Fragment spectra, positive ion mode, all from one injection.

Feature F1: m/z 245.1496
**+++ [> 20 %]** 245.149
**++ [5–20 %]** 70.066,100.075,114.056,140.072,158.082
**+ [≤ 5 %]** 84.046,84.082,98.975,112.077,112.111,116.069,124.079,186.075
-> C11H21N2O4+; most likely C11H21N2O4 as [M]+. No structure assigned. Confidence 0.90. Retention 0.3 min.
Assigned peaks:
- 70.066: C4H8N+
- 84.082: C5H10N+
- 100.075: C5H10NO+
- 114.056: C5H8NO2+
- 140.072: C7H10NO2+
- 158.082: C7H12NO3+ (C4H9NO lost)
- 186.075: C8H12NO4+ (C3H9N lost)
- 245.149: precursor
Ranked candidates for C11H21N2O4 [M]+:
- C[N+](C)(C)C(CO)C(=O)N1CCCC1C(=O)O (in silico), p=18%
- something else, p=82%

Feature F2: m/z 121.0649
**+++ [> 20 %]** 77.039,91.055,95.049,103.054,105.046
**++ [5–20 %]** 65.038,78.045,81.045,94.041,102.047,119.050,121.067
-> The ion is C8H9O+. Confidence 1.00. Retention 0.3 min.
Assigned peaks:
- 65.038: C5H5+ (C3H4O lost)
- 77.039: C6H5+ (C2H4O lost)
- 91.055: C7H7+ (CH2O lost)
- 94.041: C6H6O+•
- 95.049: C6H7O+ (C2H2 lost)
- 102.047: C8H6+•
- 103.054: C8H7+ (H2O lost)

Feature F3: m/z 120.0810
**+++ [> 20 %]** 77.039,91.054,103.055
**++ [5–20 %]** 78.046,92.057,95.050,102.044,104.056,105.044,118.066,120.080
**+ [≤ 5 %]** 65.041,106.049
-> The ion is C8H10N+. Confidence 1.00. Retention 0.5 min.
Assigned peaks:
- 77.039: C6H5+ (C2H5N lost)
- 91.054: C7H7+ (CH3N lost)
- 103.055: C8H7+ (NH3 lost)
- 120.080: precursor

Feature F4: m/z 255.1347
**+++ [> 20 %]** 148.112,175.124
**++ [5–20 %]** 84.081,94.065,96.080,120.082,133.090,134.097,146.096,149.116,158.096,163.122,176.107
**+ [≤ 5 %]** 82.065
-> C12H19N2O4+; most likely C12H18N2O4 as [M+H]+. No structure assigned. Confidence 0.91. Retention 0.7 min.
Assigned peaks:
- 82.065: C5H8N+
- 84.081: C5H10N+
- 94.065: C6H8N+
- 96.080: C6H10N+
- 120.082: C8H10N+
- 134.097: C9H12N+
- 146.096: C10H12N+
- 148.112: C10H14N+
- 163.122: C10H15N2+ (C2H4O4 lost)
- 175.124: C11H15N2+ (CH4O4 lost)
- 176.107: C11H14NO+ (CH5NO3 lost)
Ranked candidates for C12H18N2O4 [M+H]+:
- pyrraline, NC(CCCCn1c(C=O)ccc1CO)C(=O)O, p=30%
- something else, p=70%

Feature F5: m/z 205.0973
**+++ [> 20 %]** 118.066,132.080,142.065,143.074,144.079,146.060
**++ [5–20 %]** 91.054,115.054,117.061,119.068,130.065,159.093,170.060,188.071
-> Tryptophan, C11H12N2O2, [M+H]+, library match (level 2). SMILES [nH]1cc(CC(N)C(=O)O)c2ccccc12. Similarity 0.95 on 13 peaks. Retention 0.9 min.
Assigned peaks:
- 91.054: C7H7+
- 115.054: C9H7+ (C2H6N2O2 lost)
- 118.066: C8H8N+ (piece *c1c[nH]c2ccccc12)
- 130.065: C9H8N+ indolylmethyl (quinolinium)
- 132.080: C9H10N+ (piece *Cc1c[nH]c2ccccc12)
- 142.065: C10H8N+ (CH5NO2 lost)
- 143.074: C10H9N+•
- 146.060: C9H8NO+ (C2H5NO lost)
- 159.093: C10H11N2+ tryptophan immonium
- 170.060: C11H8NO+ (H2O + NH3 lost)
- 188.071: C11H10NO2+ (NH3 lost)

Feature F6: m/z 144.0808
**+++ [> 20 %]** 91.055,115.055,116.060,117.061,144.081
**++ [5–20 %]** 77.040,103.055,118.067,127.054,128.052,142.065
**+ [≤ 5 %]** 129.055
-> The ion is C10H10N+. Confidence 1.00. Retention 1.2 min.
Assigned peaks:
- 91.055: C7H7+ (C3H3N lost)
- 103.055: C8H7+ (C2H3N lost)
- 115.055: C9H7+ (CH3N lost)
- 127.054: C10H7+ (NH3 lost)
- 144.081: precursor

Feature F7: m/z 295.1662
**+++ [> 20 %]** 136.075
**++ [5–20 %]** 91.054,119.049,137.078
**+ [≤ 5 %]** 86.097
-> H-Tyr-Leu-OH, CC(C)CC(NC(=O)C(N)Cc1ccc(O)cc1)C(=O)O or a close isomer (C15H22N2O4, [M+H]+). Confidence 0.95. Retention 2.0 min.
Assigned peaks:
- 86.097: C5H12N+
- 91.054: C7H7+
- 119.049: C8H7O+
- 136.075: C8H10NO+
Ranked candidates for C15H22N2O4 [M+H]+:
- H-Tyr-Leu-OH, CC(C)CC(NC(=O)C(N)Cc1ccc(O)cc1)C(=O)O, p=41%
- H-Tyr-Ile-OH, CCC(C)C(NC(=O)C(N)Cc1ccc(O)cc1)C(=O)O, p=9%
- something else, p=50%

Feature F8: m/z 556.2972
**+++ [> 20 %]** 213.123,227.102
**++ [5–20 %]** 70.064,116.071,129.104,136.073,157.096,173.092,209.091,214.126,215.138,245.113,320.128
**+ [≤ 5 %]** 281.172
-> C25H42N5O9+; most likely C25H41N5O9 as [M+H]+. No structure assigned. Confidence 0.96. Retention 2.6 min.
Assigned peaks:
- 70.064: C4H8N+
- 116.071: C5H10NO2+
- 136.073: C3H10N3O3+
- 173.092: C7H13N2O3+
- 213.123: C10H17N2O3+
- 227.102: C8H13N5O3+•
- 245.113: C10H17N2O5+
- 281.172: C11H25N2O6+
Ranked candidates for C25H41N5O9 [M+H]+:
- CC(=O)NC(C(=O)NC(C(=O)NC(C(=O)N1CCCC1C(=O)N1CCCC1C(=O)O)C(C)C)C(C)O)C(C)O (in silico), p=21%
- something else, p=79%

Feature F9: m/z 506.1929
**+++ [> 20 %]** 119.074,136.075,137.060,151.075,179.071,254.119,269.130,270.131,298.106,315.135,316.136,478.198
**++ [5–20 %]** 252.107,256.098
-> C27H28N3O7+; most likely C27H27N3O7 as [M+H]+. No structure assigned. Confidence 0.91. Retention 2.7 min.
Assigned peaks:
- 119.074: C8H9N+•
- 136.075: C8H10NO+
- 137.060: C8H9O2+
- 151.075: C9H11O2+
- 179.071: C10H11O3+
- 252.107: C9H18NO7+
- 254.119: C16H16NO2+
- 256.098: C15H14NO3+
- 269.130: C16H17N2O2+
- 298.106: C14H18O7+•
- 315.135: C17H19N2O4+
- 478.198: C26H28N3O6+ (CO lost)
Ranked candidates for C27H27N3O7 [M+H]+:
- NC1Cc2ccc(O)c(c2)Oc2ccc(cc2)CC(C(=O)O)NC(=O)C(Cc2ccc(O)cc2)NC1=O (in silico), p=10%
- NC1Cc2ccc(cc2)Oc2cc(ccc2O)CC(C(=O)O)N=C(O)C(Cc2ccc(O)cc2)N=C1O (in silico), p=3%
- something else, p=87%

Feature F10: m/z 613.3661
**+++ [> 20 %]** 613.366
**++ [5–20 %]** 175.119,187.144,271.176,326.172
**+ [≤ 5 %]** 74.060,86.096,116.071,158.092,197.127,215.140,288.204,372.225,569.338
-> C27H49N8O8+; most likely C27H48N8O8 as [M+H]+. No structure assigned. Confidence 0.95. Retention 3.2 min.
Assigned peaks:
- 74.060: C3H8NO+
- 86.096: C5H12N+
- 116.071: C5H10NO2+
- 158.092: C6H12N3O2+
- 175.119: C6H15N4O2+
- 187.144: C9H19N2O2+
- 197.127: C8H15N5O+•
- 215.140: C10H19N2O3+
- 271.176: C12H23N4O3+
- 288.204: C12H26N5O3+
- 372.225: C16H30N5O5+
- 613.366: precursor

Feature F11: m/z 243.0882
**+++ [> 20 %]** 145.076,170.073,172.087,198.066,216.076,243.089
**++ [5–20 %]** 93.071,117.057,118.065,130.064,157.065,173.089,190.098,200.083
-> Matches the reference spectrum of lumichrome. Formula C12H10N4O2, ion [M+H]+, structure Cc1cc2nc3nc(O)nc(O)c3nc2cc1C. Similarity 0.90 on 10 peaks. Retention 3.5 min.
Assigned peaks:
- 118.065: C8H8N+
- 130.064: C9H8N+
- 145.076: C9H9N2+ (C3H2N2O2 lost)
- 172.087: C10H10N3+ (C2HNO2 lost)
- 198.066: C11H8N3O+ (CH3NO lost)
- 243.089: precursor

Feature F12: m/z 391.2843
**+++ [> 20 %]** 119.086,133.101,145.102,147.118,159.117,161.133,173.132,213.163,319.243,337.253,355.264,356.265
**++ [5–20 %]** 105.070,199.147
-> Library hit: cholic acid; C24H40O5; [M+H-H2O]+; CC(CCC(=O)O)C1CCC2C3C(O)CC4CC(O)CCC4(C)C3CC(O)C12C. Ambiguous: 3a,4b,7a-trihydroxy-5b-cholanoic acid (CC(CCC(=O)O)C1CCC2C3C(O)CC4C(O)C(O)CCC4(C)C3CCC12C) fits too. Retention 4.3 min.
Assigned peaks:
- 105.070: C8H9+
- 119.086: C9H11+
- 133.101: C10H13+
- 145.102: C11H13+
- 147.118: C11H15+
- 159.117: C12H15+
- 161.133: C12H17+
- 173.132: C13H17+
- 199.147: C15H19+
- 213.163: C16H21+
- 319.243: C24H31+ (H8O4 lost)
- 337.253: C24H33O+ (3 H2O lost)
- 355.264: C24H35O2+ (2 H2O lost)

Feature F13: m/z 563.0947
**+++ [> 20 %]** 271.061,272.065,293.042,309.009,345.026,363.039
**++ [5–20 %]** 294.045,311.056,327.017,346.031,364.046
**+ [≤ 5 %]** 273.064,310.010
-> The ion is C30H20NaO10+. Class: Isoflavonoids. Confidence 0.99. Retention 4.4 min.
Assigned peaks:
- 271.061: C15H11O5+
- 293.042: C15H10NaO5+
- 311.056: C17H11O6+

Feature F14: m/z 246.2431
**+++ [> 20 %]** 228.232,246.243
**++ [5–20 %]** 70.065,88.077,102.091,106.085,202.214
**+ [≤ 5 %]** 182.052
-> The ion is C14H32NO2+. Confidence 1.00. Retention 4.5 min.
Assigned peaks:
- 70.065: C4H8N+
- 88.077: C4H10NO+
- 102.091: C5H12NO+
- 228.232: C14H30NO+ (H2O lost)
- 246.243: precursor
Ranked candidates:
- 2-[decyl(2-hydroxyethyl)amino]ethanol, CCCCCCCCCCN(CCO)CCO as [M+H]+, p=43%
- Myristic acid, CCCCCCCCCCCCCC(=O)O as [M+NH4]+, p=12%
- something else, p=45%

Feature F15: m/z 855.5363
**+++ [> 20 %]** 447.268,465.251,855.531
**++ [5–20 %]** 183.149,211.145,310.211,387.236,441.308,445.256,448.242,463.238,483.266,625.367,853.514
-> Unassigned. Retention 4.5 min.

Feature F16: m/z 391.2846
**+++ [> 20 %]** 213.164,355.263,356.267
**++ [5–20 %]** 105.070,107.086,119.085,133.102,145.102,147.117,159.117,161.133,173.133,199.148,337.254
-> Neutral formula C24H40O5 ([M+H-H2O]+); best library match cholic acid, SMILES CC(CCC(=O)O)C1CCC2C3C(O)CC4CC(O)CCC4(C)C3CC(O)C12C. Ambiguous: 3a,4b,7a-trihydroxy-5b-cholanoic acid (CC(CCC(=O)O)C1CCC2C3C(O)CC4C(O)C(O)CCC4(C)C3CCC12C) fits too. Retention 4.6 min.
Assigned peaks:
- 105.070: C8H9+
- 107.086: C8H11+
- 119.085: C9H11+
- 133.102: C10H13+
- 145.102: C11H13+
- 147.117: C11H15+
- 159.117: C12H15+
- 161.133: C12H17+
- 173.133: C13H17+
- 199.148: C15H19+
- 213.164: C16H21+
- 355.263: C24H35O2+ (2 H2O lost)

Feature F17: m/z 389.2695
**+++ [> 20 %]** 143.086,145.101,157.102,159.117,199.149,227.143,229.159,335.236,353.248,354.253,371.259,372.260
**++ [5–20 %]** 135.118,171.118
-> The ion is C24H37O4+. Confidence 1.00. Retention 4.6 min.
Assigned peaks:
- 143.086: C11H11+
- 145.101: C11H13+
- 157.102: C12H13+
- 159.117: C12H15+
- 199.149: C15H19+
- 227.143: C16H19O+
- 229.159: C16H21O+
- 335.236: C24H31O+ (3 H2O lost)
- 353.248: C24H33O2+ (2 H2O lost)
- 371.259: C24H35O3+ (H2O lost)
Ranked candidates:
- 3beta-Hydroxy-11-oxo-5beta-chol-8-en-24-oic Acid, CC(CCC(=O)O)C1CCC2C3=C(C(=O)CC21C)C1(C)CCC(O)CC1CC3 as [M+H]+, p=4%
- 3,12-Diketocholanic acid, CC(CCC(=O)O)C1CCC2C3CCC4CC(=O)CCC4(C)C3CC(=O)C12C as [M+H]+, p=4%
- 3beta,7alpha,12alpha-Trihydroxychol-5-en-24-oic Acid, CC(CCC(=O)O)C1CCC2C3C(O)C=C4CC(O)CCC4(C)C3CC(O)C12C as [M+H-H2O]+, p=3%
- something else, p=89%

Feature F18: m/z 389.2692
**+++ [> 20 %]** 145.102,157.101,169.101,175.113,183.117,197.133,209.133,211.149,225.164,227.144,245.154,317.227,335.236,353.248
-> The ion is C24H37O4+. Confidence 1.00. Retention 4.9 min.
Assigned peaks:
- 145.102: C11H13+
- 157.101: C12H13+
- 169.101: C13H13+
- 175.113: C12H15O+
- 183.117: C14H15+
- 197.133: C15H17+
- 209.133: C16H17+
- 211.149: C16H19+
- 225.164: C17H21+
- 227.144: C16H19O+
- 245.154: C16H21O2+
- 317.227: C24H29+ (H8O4 lost)
- 335.236: C24H31O+ (3 H2O lost)
- 353.248: C24H33O2+ (2 H2O lost)

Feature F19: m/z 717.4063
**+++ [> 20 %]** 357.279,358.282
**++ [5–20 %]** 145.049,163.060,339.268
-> The ion is C36H61O14+. Confidence 0.98. Retention 5.0 min.
Assigned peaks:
- 145.049: C6H9O4+
- 163.060: C6H11O5+
- 339.268: C24H35O+
- 357.279: C24H37O2+

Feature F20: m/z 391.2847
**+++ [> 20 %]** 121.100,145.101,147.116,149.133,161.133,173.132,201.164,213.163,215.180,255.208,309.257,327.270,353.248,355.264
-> C24H38O4, seen as [M+H]+. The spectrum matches 12-Ketolithocholic acid, CC(CCC(=O)O)C1CCC2C3CCC4CC(O)CCC4(C)C3CC(=O)C12C (MSI level 2). Retention 5.4 min.
Assigned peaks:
- 145.101: C11H13+
- 149.133: C11H17+
- 161.133: C12H17+
- 173.132: C13H17+
- 201.164: C15H21+
- 213.163: C16H21+
- 215.180: C16H23+
- 355.264: C24H35O2+ (2 H2O lost)

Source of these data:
Organism: Acinonyx jubatus
Acquired on: maXis
Run details: material: feces; health: healthy
Data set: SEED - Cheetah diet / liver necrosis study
Keywords: cheetah, liver, diet, food, fecal
